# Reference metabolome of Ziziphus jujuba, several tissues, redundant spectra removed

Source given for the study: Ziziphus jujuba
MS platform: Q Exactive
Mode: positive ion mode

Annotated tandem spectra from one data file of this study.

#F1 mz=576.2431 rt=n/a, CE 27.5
- 81.0704 <5> "C6H9+"
- 93.0703 <6> "C7H9+"
- 95.0495 <17> "C6H7O+"
- 97.0287 <4> "C5H5O2+"
- 105.0702 <7> "C8H9+"
- 107.0857 <7> "C8H11+"
- 119.0856 <4> "C9H11+"
- 121.1013 <5> "C9H13+"
- 131.0854 <7> "C10H11+"
- 133.1011 <14> "C10H13+"
- 135.0803 <6> "C9H11O+"
- 147.1167 <4> "C11H15+"
- 149.1323 <5> "C11H17+"
- 173.1322 <12> "C13H17+"
- 178.0497 <100> "C9H8NO3+"
- 191.1429 <18> "C13H19O+"
- 206.0446 <73> "C10H8NO4+"
- 332.0759 <25> "C16H14NO7+"
- 350.0866 <16> "C16H16NO8+"
- 368.0971 <18> "C16H18NO9+"
- 558.2332 <14> "C29H36NO10+ (loss of H2O)"
- 576.2429 <11> "C29H38NO11+ precursor"
ID: Ion formula C29H38NO11+; adduct and structure open.

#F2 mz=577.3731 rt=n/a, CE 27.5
- 55.0550 <54> "C4H7+"
- 67.0550 <88> "C5H7+"
- 79.0548 <86> "C6H7+"
- 81.0341 <67> "C5H5O+"
- 81.0705 <98> "C6H9+"
- 83.0861 <40> "C6H11+"
- 91.0547 <92> "C7H7+"
- 93.0703 <76> "C7H9+"
- 95.0496 <45> "C6H7O+"
- 95.0860 <47> "C7H11+"
- 97.0651 <39> "C6H9O+"
- 105.0702 <81> "C8H9+"
- 107.0858 <52> "C8H11+"
- 119.0857 <56> "C9H11+"
- 131.0855 <40> "C10H11+"
- 133.1012 <41> "C10H13+"
- 193.1222 <51> "C12H17O2+"
- 211.1325 <56> "C12H19O3+"
- 275.2003 <100> "C18H27O2+"
- 285.1694 <45> "C15H25O5+"
- 349.2367 <64> "C21H33O4+"
- 559.3620 <59> "C33H51O7+ (loss of H2O)"
ID: Ion formula C33H53O8+; adduct and structure open.

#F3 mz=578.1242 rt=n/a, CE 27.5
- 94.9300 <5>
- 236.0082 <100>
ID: Unassigned.

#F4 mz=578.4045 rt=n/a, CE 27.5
- 55.0551 <12> "C4H7+"
- 57.0343 <9> "C3H5O+"
- 67.0549 <40> "C5H7+"
- 69.0706 <13> "C5H9+"
- 79.0548 <32> "C6H7+"
- 81.0704 <40> "C6H9+"
- 91.0546 <13> "C7H7+"
- 93.0703 <43> "C7H9+"
- 95.0859 <46> "C7H11+"
- 105.0703 <11> "C8H9+"
- 107.0857 <27> "C8H11+"
- 109.1014 <11> "C8H13+"
- 117.0701 <8> "C9H9+"
- 119.0857 <13> "C9H11+"
- 121.1012 <16> "C9H13+"
- 135.1167 <32> "C10H15+"
- 145.1012 <18> "C11H13+"
- 163.1117 <35> "C11H15O+"
- 227.1275 <50> "C12H19O4+"
- 283.1537 <38> "C15H23O5+"
- 335.2576 <100> "C21H35O3+"
- 543.3673 <55> "C33H51O6+ (loss of H2O + NH3)"
ID: C33H56NO7+; most likely C33H52O7 as [M+NH4]+. No structure assigned.

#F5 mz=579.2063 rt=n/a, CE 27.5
- 85.0289 <3>
- 117.0700 <6> "C9H9+"
- 123.0441 <22> "C7H7O2+"
- 145.0647 <9> "C10H9O+"
- 167.0701 <100> "C9H11O3+"
- 173.0596 <21> "C11H9O2+"
- 181.0493 <24> "C9H9O4+"
- 205.0856 <4>
- 233.0804 <5> "C13H13O4+"
- 235.0962 <4> "C13H15O4+"
- 387.1432 <14> "C21H23O7+"
- 417.1559 <10> "C22H25O8+"
- 579.2064 <62> "C28H35O13+ precursor"
ID: Ion formula C28H35O13+; adduct and structure open.

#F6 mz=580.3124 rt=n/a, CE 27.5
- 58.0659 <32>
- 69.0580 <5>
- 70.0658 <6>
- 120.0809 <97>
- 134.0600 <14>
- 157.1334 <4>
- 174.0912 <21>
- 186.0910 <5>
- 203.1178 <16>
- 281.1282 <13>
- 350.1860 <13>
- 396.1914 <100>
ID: Unassigned.

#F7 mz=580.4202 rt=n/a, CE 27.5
- 55.0550 <20> "C4H7+"
- 67.0549 <73> "C5H7+"
- 69.0705 <21> "C5H9+"
- 79.0548 <54> "C6H7+"
- 81.0340 <51> "C5H5O+"
- 81.0704 <73> "C6H9+"
- 83.0861 <22> "C6H11+"
- 85.0289 <19> "C4H5O2+"
- 91.0546 <42> "C7H7+"
- 93.0703 <57> "C7H9+"
- 95.0496 <24> "C6H7O+"
- 95.0859 <43> "C7H11+"
- 105.0701 <36> "C8H9+"
- 107.0857 <25> "C8H11+"
- 119.0856 <29> "C9H11+"
- 121.1011 <22> "C9H13+"
- 133.1010 <20> "C10H13+"
- 193.1219 <34> "C12H17O2+"
- 211.1324 <46> "C12H19O3+"
- 285.1688 <36>
- 335.2578 <100> "C21H35O3+"
- 545.3834 <85> "C33H53O6+ (loss of H2O + NH3)"
ID: C33H58NO7+; most likely C33H54O7 as [M+NH4]+. No structure assigned.

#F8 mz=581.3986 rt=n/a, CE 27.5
- 67.0551 <18> "C5H7+"
- 79.0548 <19> "C6H7+"
- 81.0705 <29> "C6H9+"
- 91.0548 <22> "C7H7+"
- 93.0703 <34> "C7H9+"
- 95.0860 <27> "C7H11+"
- 105.0702 <40> "C8H9+"
- 107.0858 <29> "C8H11+"
- 119.0857 <46> "C9H11+"
- 121.1013 <47> "C9H13+"
- 131.0855 <25> "C10H11+"
- 133.1011 <49> "C10H13+"
- 143.0856 <19> "C11H11+"
- 145.1011 <37> "C11H13+"
- 157.1010 <28> "C12H13+"
- 159.1166 <19> "C12H15+"
- 165.0910 <18> "C10H13O2+"
- 167.1065 <26> "C10H15O2+"
- 173.1326 <19> "C13H17+"
- 221.1539 <33> "C14H21O2+"
- 563.3886 <18> "C40H51O2+ (loss of H2O)"
- 581.3988 <100> "C40H53O3+ precursor"
ID: C40H53O3+; most likely C40H52O3 as [M+H]+. No structure assigned.

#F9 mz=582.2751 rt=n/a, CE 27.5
- 61.0292 <5> "C2H5O2+"
- 69.0342 <9> "C4H5O+"
- 81.0704 <7> "C6H9+"
- 85.0289 <50> "C4H5O2+"
- 93.0703 <16> "C7H9+"
- 95.0859 <5> "C7H11+"
- 97.0288 <15> "C5H5O2+"
- 105.0703 <4> "C8H9+"
- 107.0857 <5> "C8H11+"
- 109.0286 <5> "C6H5O2+"
- 121.1013 <8> "C9H13+"
- 127.0390 <13> "C6H7O3+"
- 135.1167 <14> "C10H15+"
- 145.0494 <18> "C6H9O4+"
- 147.0439 <7> "C9H7O2+"
- 163.0603 <6> "C6H11O5+"
- 163.1116 <10> "C11H15O+"
- 191.1065 <10> "C12H15O2+"
- 209.1170 <100> "C12H17O3+"
- 223.1326 <55> "C13H19O3+"
- 227.1273 <5> "C12H19O4+"
- 241.1431 <16> "C13H21O4+"
ID: Ion formula C25H44NO14+; adduct and structure open.

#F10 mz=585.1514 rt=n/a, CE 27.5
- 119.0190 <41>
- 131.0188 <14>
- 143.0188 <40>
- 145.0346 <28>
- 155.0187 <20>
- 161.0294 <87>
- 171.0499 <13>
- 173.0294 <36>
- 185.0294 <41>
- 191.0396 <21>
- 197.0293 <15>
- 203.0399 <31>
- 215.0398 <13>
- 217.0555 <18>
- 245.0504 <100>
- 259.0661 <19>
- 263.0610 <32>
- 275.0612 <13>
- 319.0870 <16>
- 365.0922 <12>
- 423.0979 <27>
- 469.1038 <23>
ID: Unassigned.

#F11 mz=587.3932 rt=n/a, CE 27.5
- 67.0549 <17> "C5H7+"
- 69.0706 <17> "C5H9+"
- 73.0290 <100> "C3H5O2+"
- 81.0704 <41> "C6H9+"
- 93.0703 <26> "C7H9+"
- 95.0859 <44> "C7H11+"
- 105.0701 <22> "C8H9+"
- 107.0857 <36> "C8H11+"
- 109.1014 <48> "C8H13+"
- 115.0391 <18> "C5H7O3+"
- 119.0856 <29> "C9H11+"
- 121.1012 <36> "C9H13+"
- 123.1168 <75> "C9H15+"
- 133.1011 <27> "C10H13+"
- 135.1167 <33> "C10H15+"
- 147.1166 <17> "C11H15+"
- 149.1322 <17> "C11H17+"
- 159.1166 <17> "C12H15+"
- 191.1792 <24> "C14H23+"
- 247.1691 <21> "C16H23O2+"
- 437.3408 <44> "C30H45O2+"
- 587.3932 <64> "C35H55O7+ precursor"
ID: Ion formula C35H55O7+; adduct and structure open.

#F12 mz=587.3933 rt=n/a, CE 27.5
- 67.0549 <21> "C5H7+"
- 69.0705 <17> "C5H9+"
- 73.0290 <100> "C3H5O2+"
- 81.0704 <41> "C6H9+"
- 93.0702 <29> "C7H9+"
- 95.0859 <45> "C7H11+"
- 105.0700 <22> "C8H9+"
- 107.0857 <38> "C8H11+"
- 109.1014 <48> "C8H13+"
- 115.0391 <18> "C5H7O3+"
- 119.0856 <33> "C9H11+"
- 121.1012 <37> "C9H13+"
- 123.1168 <67> "C9H15+"
- 133.1011 <29> "C10H13+"
- 135.1167 <34> "C10H15+"
- 147.1166 <18> "C11H15+"
- 159.1166 <18> "C12H15+"
- 191.1789 <21> "C14H23+"
- 247.1689 <19> "C16H23O2+"
- 437.3409 <41> "C30H45O2+"
- 455.3514 <19> "C30H47O3+"
- 587.3933 <49> "C35H55O7+ precursor"
ID: Ion formula C35H55O7+; adduct and structure open.

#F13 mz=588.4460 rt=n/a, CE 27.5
- 55.0550 <16> "C4H7+"
- 57.0343 <10> "C3H5O+"
- 57.0707 <9> "C4H9+"
- 67.0549 <11> "C5H7+"
- 69.0705 <19> "C5H9+"
- 79.0549 <9> "C6H7+"
- 81.0340 <55> "C5H5O+"
- 81.0704 <11> "C6H9+"
- 83.0861 <27> "C6H11+"
- 91.0547 <11> "C7H7+"
- 93.0702 <8> "C7H9+"
- 95.0495 <16> "C6H7O+"
- 95.0860 <6> "C7H11+"
- 97.1015 <12> "C7H13+"
- 105.0701 <9> "C8H9+"
- 119.0856 <8> "C9H11+"
- 121.1013 <7> "C9H13+"
- 175.1117 <6> "C12H15O+"
- 193.1222 <16> "C12H17O2+"
- 267.1587 <100> "C15H23O4+"
- 311.2575 <56> "C19H35O3+"
- 503.3726 <53> "C31H51O5+ (loss of CH11NO3)"
ID: C32H62NO8+; most likely C32H58O8 as [M+NH4]+. No structure assigned.

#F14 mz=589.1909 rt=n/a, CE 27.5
- 69.0342 <13> "C4H5O+"
- 81.0341 <13> "C5H5O+"
- 85.0289 <17> "C4H5O2+"
- 87.0082 <6> "C3H3O3+"
- 91.0546 <6> "C7H7+"
- 97.0288 <10> "C5H5O2+"
- 105.0703 <6> "C8H9+"
- 109.0286 <11> "C6H5O2+"
- 122.0364 <8>
- 127.0390 <13> "C6H7O3+"
- 131.0492 <7> "C9H7O+"
- 137.0595 <100> "C8H9O2+"
- 161.0595 <13> "C10H9O2+"
- 163.0751 <14> "C10H11O2+"
- 175.0752 <56> "C11H11O2+"
- 199.0750 <15> "C13H11O2+"
- 203.0855 <8> "C16H11+"
- 231.0802 <9> "C17H11O+"
- 259.0745 <7>
- 291.1015 <13> "C19H15O3+"
- 311.1277 <10> "C19H19O4+"
- 323.1274 <33> "C20H19O4+"
ID: Ion formula C29H33O13+; adduct and structure open.

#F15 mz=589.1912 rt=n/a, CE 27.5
- 69.0342 <13> "C4H5O+"
- 81.0341 <13> "C5H5O+"
- 85.0290 <17> "C4H5O2+"
- 87.0082 <7> "C3H3O3+"
- 91.0545 <7> "C7H7+"
- 97.0289 <9> "C5H5O2+"
- 105.0701 <7> "C8H9+"
- 109.0287 <11> "C6H5O2+"
- 122.0364 <6>
- 127.0390 <15> "C6H7O3+"
- 131.0494 <6> "C9H7O+"
- 137.0596 <100> "C8H9O2+"
- 161.0595 <12> "C10H9O2+"
- 163.0753 <16> "C10H11O2+"
- 175.0753 <57> "C11H11O2+"
- 199.0753 <15> "C13H11O2+"
- 203.0855 <6> "C16H11+"
- 231.0803 <10> "C17H11O+"
- 259.0761 <8> "C18H11O2+"
- 291.1012 <15> "C19H15O3+"
- 311.1273 <10> "C19H19O4+"
- 323.1275 <32> "C20H19O4+"
ID: Ion formula C29H33O13+; adduct and structure open.

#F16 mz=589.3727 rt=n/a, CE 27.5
- 55.0550 <33> "C4H7+"
- 67.0550 <54> "C5H7+"
- 69.0706 <30> "C5H9+"
- 79.0548 <62> "C6H7+"
- 81.0704 <48> "C6H9+"
- 91.0546 <52> "C7H7+"
- 93.0703 <49> "C7H9+"
- 95.0495 <27> "C6H7O+"
- 95.0860 <30> "C7H11+"
- 105.0702 <40> "C8H9+"
- 107.0857 <23> "C8H11+"
- 119.0857 <28> "C9H11+"
- 129.0699 <17> "C10H9+"
- 137.0233 <20> "C7H5O3+"
- 147.1167 <23> "C11H15+"
- 171.1163 <20> "C13H15+"
- 207.1378 <20> "C13H19O2+"
- 273.1843 <23> "C18H25O2+"
- 281.1741 <44> "C16H25O4+"
- 291.1950 <100> "C18H27O3+"
- 365.2316 <31> "C21H33O5+"
- 571.3621 <99> "C34H51O7+ (loss of H2O)"
ID: Ion formula C34H53O8+; adduct and structure open.

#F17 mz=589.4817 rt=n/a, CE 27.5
- 57.0707 <39> "C4H9+"
- 67.0549 <40> "C5H7+"
- 69.0706 <19> "C5H9+"
- 71.0862 <26> "C5H11+"
- 79.0548 <31> "C6H7+"
- 81.0704 <42> "C6H9+"
- 91.0546 <40> "C7H7+"
- 93.0703 <37> "C7H9+"
- 95.0859 <41> "C7H11+"
- 105.0701 <52> "C8H9+"
- 107.0858 <20> "C8H11+"
- 109.1015 <18> "C8H13+"
- 119.0856 <39> "C9H11+"
- 133.1011 <34> "C10H13+"
- 135.1167 <20> "C10H15+"
- 147.1166 <39> "C11H15+"
- 161.1322 <23> "C12H17+"
- 241.1947 <36> "C18H25+"
- 259.2054 <91> "C18H27O+"
- 313.2731 <100> "C19H37O3+"
- 333.2419 <52> "C21H33O3+"
- 589.4825 <24> "C37H65O5+ precursor"
ID: C37H65O5+; most likely C37H64O5 as [M+H]+. No structure assigned.

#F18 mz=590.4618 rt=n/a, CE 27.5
- 57.0343 <13> "C3H5O+"
- 57.0707 <30> "C4H9+"
- 67.0550 <14> "C5H7+"
- 69.0706 <7> "C5H9+"
- 71.0862 <21> "C5H11+"
- 79.0548 <9> "C6H7+"
- 81.0340 <59> "C5H5O+"
- 81.0705 <16> "C6H9+"
- 83.0861 <18> "C6H11+"
- 85.1017 <12> "C6H13+"
- 91.0545 <11> "C7H7+"
- 95.0495 <17> "C6H7O+"
- 95.0859 <17> "C7H11+"
- 105.0699 <9> "C8H9+"
- 119.0855 <8> "C9H11+"
- 147.1166 <7> "C11H15+"
- 157.1010 <9> "C12H13+"
- 175.1117 <7> "C12H15O+"
- 193.1221 <19> "C12H17O2+"
- 267.1587 <100> "C15H23O4+"
- 313.2731 <93>
- 505.3880 <86> "C31H53O5+ (loss of CH11NO3)"
ID: C32H64NO8+; most likely C32H60O8 as [M+NH4]+. No structure assigned.

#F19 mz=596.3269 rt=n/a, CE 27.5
- 71.0498 <34> "C4H7O+"
- 79.0548 <18> "C6H7+"
- 81.0704 <31> "C6H9+"
- 85.0289 <28> "C4H5O2+"
- 91.0547 <21> "C7H7+"
- 93.0703 <23> "C7H9+"
- 95.0860 <19> "C7H11+"
- 105.0702 <48> "C8H9+"
- 107.0859 <26> "C8H11+"
- 119.0855 <15> "C9H11+"
- 125.0960 <38> "C8H13O+"
- 133.1011 <84> "C10H13+"
- 143.1066 <87> "C8H15O2+"
- 145.1012 <16> "C11H13+"
- 147.1166 <19> "C11H15+"
- 149.1324 <19> "C11H17+"
- 159.1168 <15> "C12H15+"
- 167.1430 <48> "C11H19O+"
- 219.1741 <100> "C15H23O+"
- 237.1846 <24> "C15H25O2+"
- 287.0548 <19> "C15H11O6+"
- 288.0577 <26>
ID: C27H50NO13+; most likely C27H46O13 as [M+NH4]+. No structure assigned.

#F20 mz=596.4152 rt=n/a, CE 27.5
- 67.0549 <92> "C5H7+"
- 69.0706 <28> "C5H9+"
- 79.0548 <60> "C6H7+"
- 81.0704 <100> "C6H9+"
- 91.0546 <55> "C7H7+"
- 93.0703 <85> "C7H9+"
- 95.0859 <51> "C7H11+"
- 105.0702 <38> "C8H9+"
- 107.0858 <50> "C8H11+"
- 119.0856 <25> "C9H11+"
- 121.1013 <32> "C9H13+"
- 131.0855 <21> "C10H11+"
- 133.1010 <24> "C10H13+"
- 135.1168 <24> "C10H15+"
- 149.1322 <21> "C11H17+"
- 179.1429 <30> "C12H19O+"
- 269.1745 <55> "C15H25O4+"
- 277.2162 <21> "C18H29O2+"
- 449.2892 <23> "C26H41O6+"
- 463.3047 <76> "C27H43O6+"
- 543.3688 <27> "C33H51O6+ (loss of 2 H2O + NH3)"
- 561.3771 <43>
ID: C33H58NO8+; most likely C33H54O8 as [M+NH4]+. No structure assigned.

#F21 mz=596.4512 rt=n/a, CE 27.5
- 55.0550 <15> "C4H7+"
- 67.0549 <59> "C5H7+"
- 69.0706 <10> "C5H9+"
- 71.0498 <18> "C4H7O+"
- 79.0548 <27> "C6H7+"
- 81.0704 <81> "C6H9+"
- 83.0861 <7> "C6H11+"
- 91.0546 <22> "C7H7+"
- 93.0703 <33> "C7H9+"
- 95.0859 <24> "C7H11+"
- 105.0702 <13> "C8H9+"
- 107.0857 <18> "C8H11+"
- 109.1013 <10> "C8H13+"
- 121.1012 <13> "C9H13+"
- 123.1167 <11> "C9H15+"
- 131.0854 <8> "C10H11+"
- 133.1011 <15> "C10H13+"
- 135.1166 <7> "C10H15+"
- 301.2009 <17> "C16H29O5+"
- 335.2575 <40> "C21H35O3+"
- 503.3723 <100> "C31H51O5+ (loss of C3H11NO2)"
- 561.4140 <56> "C34H57O6+ (loss of H2O + NH3)"
ID: C34H62NO7+; most likely C34H58O7 as [M+NH4]+. No structure assigned.

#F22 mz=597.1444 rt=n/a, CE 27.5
- 57.0344 <9> "C3H5O+"
- 61.0292 <7> "C2H5O2+"
- 69.0342 <16> "C4H5O+"
- 70.0658 <10>
- 71.0499 <19> "C4H7O+"
- 73.0291 <54> "C3H5O2+"
- 83.0497 <15> "C5H7O+"
- 85.0290 <37> "C4H5O2+"
- 97.0288 <17> "C5H5O2+"
- 111.0443 <11> "C6H7O2+"
- 115.0392 <16> "C5H7O3+"
- 129.0547 <14> "C6H9O3+"
- 133.0496 <8> "C5H9O4+"
- 147.0651 <9> "C6H11O4+"
- 153.0183 <11> "C7H5O4+"
- 225.0746 <5>
- 319.0446 <100> "C15H11O8+"
- 331.0446 <10> "C16H11O8+"
- 361.0549 <26> "C17H13O9+"
- 429.0811 <10> "C21H17O10+"
- 447.0919 <7> "C21H19O11+"
- 465.1027 <22> "C21H21O12+"
ID: Ion formula C26H29O16+; adduct and structure open.

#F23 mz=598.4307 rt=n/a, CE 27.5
- 55.0550 <29> "C4H7+"
- 67.0549 <100> "C5H7+"
- 69.0706 <25> "C5H9+"
- 79.0548 <72> "C6H7+"
- 81.0341 <80> "C5H5O+"
- 81.0704 <96> "C6H9+"
- 91.0547 <68> "C7H7+"
- 93.0703 <73> "C7H9+"
- 95.0496 <34> "C6H7O+"
- 95.0859 <69> "C7H11+"
- 105.0702 <48> "C8H9+"
- 107.0859 <48> "C8H11+"
- 109.1013 <32> "C8H13+"
- 119.0855 <42> "C9H11+"
- 121.1013 <40> "C9H13+"
- 131.0855 <27> "C10H11+"
- 133.1011 <26> "C10H13+"
- 135.1166 <24> "C10H15+"
- 267.1587 <84> "C15H23O4+"
- 335.2578 <85> "C21H35O3+"
- 527.3722 <46> "C33H51O5+ (loss of H9NO3)"
- 545.3835 <40> "C33H53O6+ (loss of 2 H2O + NH3)"
ID: C33H60NO8+; most likely C33H56O8 as [M+NH4]+. No structure assigned.

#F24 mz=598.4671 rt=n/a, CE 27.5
- 55.0551 <11> "C4H7+"
- 67.0549 <48> "C5H7+"
- 69.0707 <12> "C5H9+"
- 71.0498 <15> "C4H7O+"
- 79.0549 <15> "C6H7+"
- 81.0704 <79> "C6H9+"
- 83.0861 <9> "C6H11+"
- 91.0546 <16> "C7H7+"
- 93.0704 <17> "C7H9+"
- 95.0860 <27> "C7H11+"
- 105.0701 <8> "C8H9+"
- 107.0859 <13> "C8H11+"
- 109.1013 <13> "C8H13+"
- 121.1014 <8> "C9H13+"
- 123.1169 <13> "C9H15+"
- 133.1011 <15> "C10H13+"
- 267.1584 <7> "C15H23O4+"
- 301.2010 <25> "C16H29O5+"
- 337.2726 <20>
- 505.3882 <100> "C31H53O5+ (loss of C3H11NO2)"
- 531.4050 <9> "C33H55O5+ (loss of CH9NO2)"
- 563.4302 <47> "C34H59O6+ (loss of H2O + NH3)"
ID: C34H64NO7+; most likely C34H60O7 as [M+NH4]+. No structure assigned.

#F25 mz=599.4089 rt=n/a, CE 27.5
- 67.0549 <27> "C5H7+"
- 79.0548 <22> "C6H7+"
- 81.0705 <34> "C6H9+"
- 91.0546 <29> "C7H7+"
- 93.0703 <57> "C7H9+"
- 95.0859 <31> "C7H11+"
- 105.0702 <43> "C8H9+"
- 107.0858 <39> "C8H11+"
- 119.0856 <45> "C9H11+"
- 121.1013 <58> "C9H13+"
- 123.0807 <22> "C8H11O+"
- 131.0854 <22> "C10H11+"
- 133.1011 <31> "C10H13+"
- 143.0854 <24> "C11H11+"
- 145.1012 <34> "C11H13+"
- 157.1010 <27> "C12H13+"
- 159.1168 <19> "C12H15+"
- 167.1067 <91> "C10H15O2+"
- 221.1543 <28> "C14H21O2+"
- 233.1533 <33> "C15H21O2+"
- 581.3981 <26> "C40H53O3+ (loss of H2O)"
- 599.4101 <100> "C40H55O4+ precursor"
ID: Ion formula C40H55O4+; adduct and structure open.
